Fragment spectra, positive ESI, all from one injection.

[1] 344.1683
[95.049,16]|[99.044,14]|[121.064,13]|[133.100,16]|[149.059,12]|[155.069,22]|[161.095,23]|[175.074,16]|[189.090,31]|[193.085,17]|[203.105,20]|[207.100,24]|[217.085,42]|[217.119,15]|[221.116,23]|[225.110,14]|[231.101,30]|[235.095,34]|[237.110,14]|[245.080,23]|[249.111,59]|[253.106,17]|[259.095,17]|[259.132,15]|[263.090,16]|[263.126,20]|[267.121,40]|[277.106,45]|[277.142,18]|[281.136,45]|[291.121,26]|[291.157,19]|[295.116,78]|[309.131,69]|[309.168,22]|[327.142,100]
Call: C16H26NO7+; most likely C16H22O7 as [M+NH4]+. No structure assigned. (p = 0.99). RT = 5.8 min.
Fragment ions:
95.049 C6H7O+
99.044 C5H7O2+
121.064 C8H9O+
133.100 C10H13+
149.059 C9H9O2+ (C7H17NO5 lost)
155.069 C8H11O3+ (C8H15NO4 lost)
161.095 C11H13O+ (C5H13NO6 lost)
175.074 C11H11O2+ (C5H15NO5 lost)
189.090 C12H13O2+ (C4H13NO5 lost)
193.085 C11H13O3+ (C5H13NO4 lost)
203.105 C13H15O2+ (C3H11NO5 lost)
207.100 C12H15O3+ (C4H11NO4 lost)
217.085 C13H13O3+ (C3H13NO4 lost)
221.116 C13H17O3+ (C3H9NO4 lost)
225.110 C12H17O4+ (C4H9NO3 lost)
231.101 C14H15O3+ (C2H11NO4 lost)
235.095 C13H15O4+ (C3H11NO3 lost)
237.110 C13H17O4+ (C3H9NO3 lost)
245.080 C14H13O4+ (C2H13NO3 lost)
249.111 C14H17O4+ (C2H9NO3 lost)
253.106 C13H17O5+ (C3H9NO2 lost)
259.095 C15H15O4+ (CH11NO3 lost)
263.090 C14H15O5+ (C2H11NO2 lost)
263.126 C15H19O4+ (CH7NO3 lost)
267.121 C14H19O5+ (C2H7NO2 lost)
277.106 C15H17O5+ (CH9NO2 lost)
281.136 C15H21O5+ (CH5NO2 lost)
291.121 C16H19O5+ (2 H2O + NH3 lost)
295.116 C15H19O6+ (CH7NO lost)
309.131 C16H21O6+ (H2O + NH3 lost)
327.142 C16H23O7+ (NH3 lost)

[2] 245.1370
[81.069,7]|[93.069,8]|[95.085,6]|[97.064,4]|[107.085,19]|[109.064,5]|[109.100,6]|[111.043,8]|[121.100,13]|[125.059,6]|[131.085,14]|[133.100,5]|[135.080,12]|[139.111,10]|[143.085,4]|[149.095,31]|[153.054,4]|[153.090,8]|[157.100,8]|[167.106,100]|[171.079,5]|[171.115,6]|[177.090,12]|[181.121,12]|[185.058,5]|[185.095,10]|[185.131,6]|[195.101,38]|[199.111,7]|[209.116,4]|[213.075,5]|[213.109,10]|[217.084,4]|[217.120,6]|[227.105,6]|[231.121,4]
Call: C12H21O5+; most likely C12H20O5 as [M+H]+. No structure assigned. (p = 0.97). RT = 5.8 min.
Fragment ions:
81.069 C6H9+ (C6H12O5 lost)
93.069 C7H9+ (C5H12O5 lost)
95.085 C7H11+ (C5H10O5 lost)
107.085 C8H11+ (C4H10O5 lost)
109.064 C7H9O+ (C5H12O4 lost)
109.100 C8H13+ (C4H8O5 lost)
111.043 C6H7O2+ (C6H14O3 lost)
121.100 C9H13+ (C3H8O5 lost)
125.059 C7H9O2+ (C5H12O3 lost)
131.085 C10H11+ (C2H10O5 lost)
133.100 C10H13+ (C2H8O5 lost)
135.080 C9H11O+ (C3H10O4 lost)
139.111 C9H15O+ (C3H6O4 lost)
143.085 C11H11+ (CH10O5 lost)
149.095 C10H13O+ (C2H8O4 lost)
153.090 C9H13O2+ (C3H8O3 lost)
167.106 C10H15O2+ (C2H6O3 lost)
177.090 C11H13O2+ (CH8O3 lost)
181.121 C11H17O2+ (CH2O2 + H2O lost)
195.101 C11H15O3+ (CH6O2 lost)
209.116 C12H17O3+ (2 H2O lost)

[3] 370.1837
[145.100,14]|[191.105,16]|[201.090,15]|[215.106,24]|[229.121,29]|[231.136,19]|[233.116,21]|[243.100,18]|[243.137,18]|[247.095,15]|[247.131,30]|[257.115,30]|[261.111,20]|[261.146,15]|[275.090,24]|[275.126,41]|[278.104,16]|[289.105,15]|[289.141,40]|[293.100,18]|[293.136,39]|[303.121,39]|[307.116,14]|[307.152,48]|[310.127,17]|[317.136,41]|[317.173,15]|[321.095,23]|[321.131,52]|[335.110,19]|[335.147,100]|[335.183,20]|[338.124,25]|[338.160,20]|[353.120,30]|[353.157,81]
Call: The ion is C18H28NO7+. (p = 1.00). RT = 5.8 min.
Fragment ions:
145.100 C11H13+
191.105 C12H15O2+ (C6H13NO5 lost)
201.090 C13H13O2+ (C5H15NO5 lost)
229.121 C15H17O2+ (C3H11NO5 lost)
231.136 C15H19O2+ (C3H9NO5 lost)
233.116 C14H17O3+ (C4H11NO4 lost)
243.100 C15H15O3+ (C3H13NO4 lost)
243.137 C16H19O2+ (C2H9NO5 lost)
247.131 C15H19O3+ (C3H9NO4 lost)
257.115 C16H17O3+ (C2H11NO4 lost)
261.111 C15H17O4+ (C3H11NO3 lost)
261.146 C16H21O3+ (C2H7NO4 lost)
275.090 C15H15O5+ (C3H13NO2 lost)
275.126 C16H19O4+ (C2H9NO3 lost)
289.105 C16H17O5+ (C2H11NO2 lost)
289.141 C17H21O4+ (CH7NO3 lost)
293.100 C15H17O6+ (C3H11NO lost)
293.136 C16H21O5+ (C2H7NO2 lost)
303.121 C17H19O5+ (CH9NO2 lost)
307.116 C16H19O6+ (C2H9NO lost)
307.152 C17H23O5+ (CH5NO2 lost)
310.127 C15H20NO6+ (C3H8O lost)
317.136 C18H21O5+ (2 H2O + NH3 lost)
321.131 C17H21O6+ (CH7NO lost)
335.147 C18H23O6+ (H2O + NH3 lost)
353.157 C18H25O7+ (NH3 lost)

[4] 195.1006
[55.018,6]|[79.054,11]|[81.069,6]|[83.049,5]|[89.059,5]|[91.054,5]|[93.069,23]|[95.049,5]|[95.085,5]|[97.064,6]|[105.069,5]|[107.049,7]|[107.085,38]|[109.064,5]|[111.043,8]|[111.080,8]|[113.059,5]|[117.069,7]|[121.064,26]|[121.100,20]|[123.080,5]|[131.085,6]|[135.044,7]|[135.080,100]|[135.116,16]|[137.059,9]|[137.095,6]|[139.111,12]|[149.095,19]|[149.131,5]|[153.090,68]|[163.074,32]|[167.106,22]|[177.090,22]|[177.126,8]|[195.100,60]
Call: The ion is C11H15O3+. May be an in-source fragment. (p = 1.00). RT = 5.8 min.
Fragment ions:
55.018 C3H3O+ (C8H12O2 lost)
79.054 C6H7+ (C5H8O3 lost)
81.069 C6H9+ (C5H6O3 lost)
83.049 C5H7O+ (C6H8O2 lost)
91.054 C7H7+ (C4H8O3 lost)
93.069 C7H9+ (C4H6O3 lost)
95.049 C6H7O+ (C5H8O2 lost)
95.085 C7H11+ (C4H4O3 lost)
97.064 C6H9O+ (C5H6O2 lost)
105.069 C8H9+ (C3H6O3 lost)
107.049 C7H7O+ (C4H8O2 lost)
107.085 C8H11+ (C3H4O3 lost)
109.064 C7H9O+ (C4H6O2 lost)
111.043 C6H7O2+ (C5H8O lost)
111.080 C7H11O+ (C4H4O2 lost)
113.059 C6H9O2+ (C5H6O lost)
117.069 C9H9+ (C2H6O3 lost)
121.064 C8H9O+ (C3H6O2 lost)
121.100 C9H13+ (C2H2O3 lost)
123.080 C8H11O+ (C3H4O2 lost)
131.085 C10H11+ (CH2O2 + H2O lost)
135.044 C8H7O2+ (C3H8O lost)
135.080 C9H11O+ (C2H4O2 lost)
137.059 C8H9O2+ (C3H6O lost)
137.095 C9H13O+ (C2H2O2 lost)
139.111 C9H15O+ (C2O2 lost)
149.095 C10H13O+ (CH2O2 lost)
153.090 C9H13O2+ (C2H2O lost)
163.074 C10H11O2+ (CH4O lost)
167.106 C10H15O2+ (CO lost)
177.090 C11H13O2+ (H2O lost)
195.100 C11H15O3+ precursor

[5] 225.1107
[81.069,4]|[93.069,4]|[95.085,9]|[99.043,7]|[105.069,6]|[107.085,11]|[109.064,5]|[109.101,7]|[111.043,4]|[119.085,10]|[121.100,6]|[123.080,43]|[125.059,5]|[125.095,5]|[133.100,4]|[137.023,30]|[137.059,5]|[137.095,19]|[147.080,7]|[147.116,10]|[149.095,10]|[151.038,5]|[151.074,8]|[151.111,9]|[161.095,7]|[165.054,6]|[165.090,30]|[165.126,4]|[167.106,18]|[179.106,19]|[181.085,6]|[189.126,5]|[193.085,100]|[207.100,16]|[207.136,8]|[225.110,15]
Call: The ion is C12H17O4+. (p = 1.00). RT = 5.8 min.
Fragment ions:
93.069 C7H9+ (C5H8O4 lost)
95.085 C7H11+ (C5H6O4 lost)
99.043 C5H7O2+ (C7H10O2 lost)
105.069 C8H9+ (C4H8O4 lost)
107.085 C8H11+ (C4H6O4 lost)
109.064 C7H9O+ (C5H8O3 lost)
109.101 C8H13+ (C4H4O4 lost)
111.043 C6H7O2+ (C6H10O2 lost)
119.085 C9H11+ (C3H6O4 lost)
121.100 C9H13+ (C3H4O4 lost)
123.080 C8H11O+ (C4H6O3 lost)
125.059 C7H9O2+ (C5H8O2 lost)
125.095 C8H13O+ (C4H4O3 lost)
133.100 C10H13+ (C2H4O4 lost)
137.023 C7H5O3+ (C5H12O lost)
137.059 C8H9O2+ (C4H8O2 lost)
137.095 C9H13O+ (C3H4O3 lost)
147.080 C10H11O+ (C2H6O3 lost)
147.116 C11H15+ (CH2O4 lost)
149.095 C10H13O+ (C2H4O3 lost)
151.038 C8H7O3+ (C4H10O lost)
151.074 C9H11O2+ (C3H6O2 lost)
151.111 C10H15O+ (C2H2O3 lost)
161.095 C11H13O+ (CH2O2 + H2O lost)
165.054 C9H9O3+ (C3H8O lost)
165.090 C10H13O2+ (C2H4O2 lost)
167.106 C10H15O2+ (C2H2O2 lost)
179.106 C11H15O2+ (CH2O2 lost)
181.085 C10H13O3+ (C2H4O lost)
193.085 C11H13O3+ (CH4O lost)
207.100 C12H15O3+ (H2O lost)
225.110 C12H17O4+ precursor

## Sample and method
Source given for the study: environmental samples
Material: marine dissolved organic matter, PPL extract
Extract: PPL solid-phase extraction
Method: laboratory 30
Project: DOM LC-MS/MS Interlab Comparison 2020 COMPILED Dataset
